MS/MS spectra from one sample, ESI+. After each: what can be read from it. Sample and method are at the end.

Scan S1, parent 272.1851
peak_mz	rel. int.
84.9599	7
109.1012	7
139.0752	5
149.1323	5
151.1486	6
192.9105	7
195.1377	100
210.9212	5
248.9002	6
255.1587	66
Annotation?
Ion formula C14H26NO4+; adduct and structure open. (p = 1.00). Retention 3.9 min.
Annotated peaks: 109.1012 C8H13+ | 139.0752 C8H11O2+ | 149.1323 C11H17+ | 151.1486 C11H19+ | 195.1377 C12H19O2+ (loss of C2H7NO2) | 255.1587 C14H23O4+ (loss of NH3)

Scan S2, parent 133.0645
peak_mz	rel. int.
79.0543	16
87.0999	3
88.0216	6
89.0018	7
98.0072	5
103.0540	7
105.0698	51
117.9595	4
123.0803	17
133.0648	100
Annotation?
Ion formula C9H9O+; adduct and structure open. Likely class: Benzene and substituted derivatives. (p = 1.00). Retention 4.1 min.
Annotated peaks: 79.0543 C6H7+ (loss of C3H2O) | 103.0540 C8H7+ (loss of CH2O) | 105.0698 C8H9+ (loss of CO) | 133.0648 C9H9O+ (precursor)

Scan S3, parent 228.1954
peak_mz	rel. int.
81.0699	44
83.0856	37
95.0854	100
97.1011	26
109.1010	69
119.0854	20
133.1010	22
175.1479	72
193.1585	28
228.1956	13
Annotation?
Ion formula C13H26NO2+; adduct and structure open. Likely class: Fatty Acyls. (p = 1.00). Retention 3.7 min.
Annotated peaks: 81.0699 C6H9+ | 83.0856 C6H11+ | 95.0854 C7H11+ | 97.1011 C7H13+ | 109.1010 C8H13+ | 119.0854 C9H11+ | 133.1010 C10H13+ (loss of C3H13NO2) | 175.1479 C13H19+ (loss of 2 H2O + NH3) | 193.1585 C13H21O+ (loss of H2O + NH3) | 228.1956 C13H26NO2+ (precursor)

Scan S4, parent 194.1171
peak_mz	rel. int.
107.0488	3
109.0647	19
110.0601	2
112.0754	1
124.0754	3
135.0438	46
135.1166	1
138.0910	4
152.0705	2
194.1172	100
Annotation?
Ion formula C11H16NO2+; adduct and structure open. (p = 1.00). Retention 3.7 min.
Annotated peaks: 107.0488 C7H7O+ (loss of C4H9NO) | 109.0647 C7H9O+ (loss of C4H7NO) | 110.0601 C6H8NO+ (loss of C5H8O) | 124.0754 C7H10NO+ (loss of C4H6O) | 135.0438 C8H7O2+ (loss of C3H9N) | 138.0910 C8H12NO+ (loss of C3H4O) | 152.0705 C8H10NO2+ (loss of C3H6) | 194.1172 C11H16NO2+ (precursor)

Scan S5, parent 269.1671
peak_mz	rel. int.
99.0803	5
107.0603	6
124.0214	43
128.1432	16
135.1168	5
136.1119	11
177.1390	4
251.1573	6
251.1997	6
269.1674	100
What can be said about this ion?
Ion C14H25N2OS+; neutral C14H24N2OS, RDBE 4; structure open. Retention 4.0 min.
Annotated peaks: 99.0803 C6H11O+ | 107.0603 C6H7N2+ | 124.0214 C6H6NS+ | 128.1432 C8H18N+ | 135.1168 C10H15+ | 136.1119 C9H14N+ | 177.1390 C11H17N2+ (loss of C3H8OS) | 251.1573 C14H23N2S+ (loss of H2O) | 269.1674 C14H25N2OS+ (precursor)

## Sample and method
Source: Homo sapiens
MS platform: Q Exactive
Preparation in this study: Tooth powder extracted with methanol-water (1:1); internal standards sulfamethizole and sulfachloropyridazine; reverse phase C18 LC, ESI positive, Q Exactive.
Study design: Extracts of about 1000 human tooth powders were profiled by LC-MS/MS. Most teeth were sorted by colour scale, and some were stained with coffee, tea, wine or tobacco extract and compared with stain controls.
This injection: material: tooth powder; method: C18 reverse phase, ESI positive, Q Exactive; extract: methanol-water (1:1); clinical group: no disease reported
Project: phase2 1000 teeth
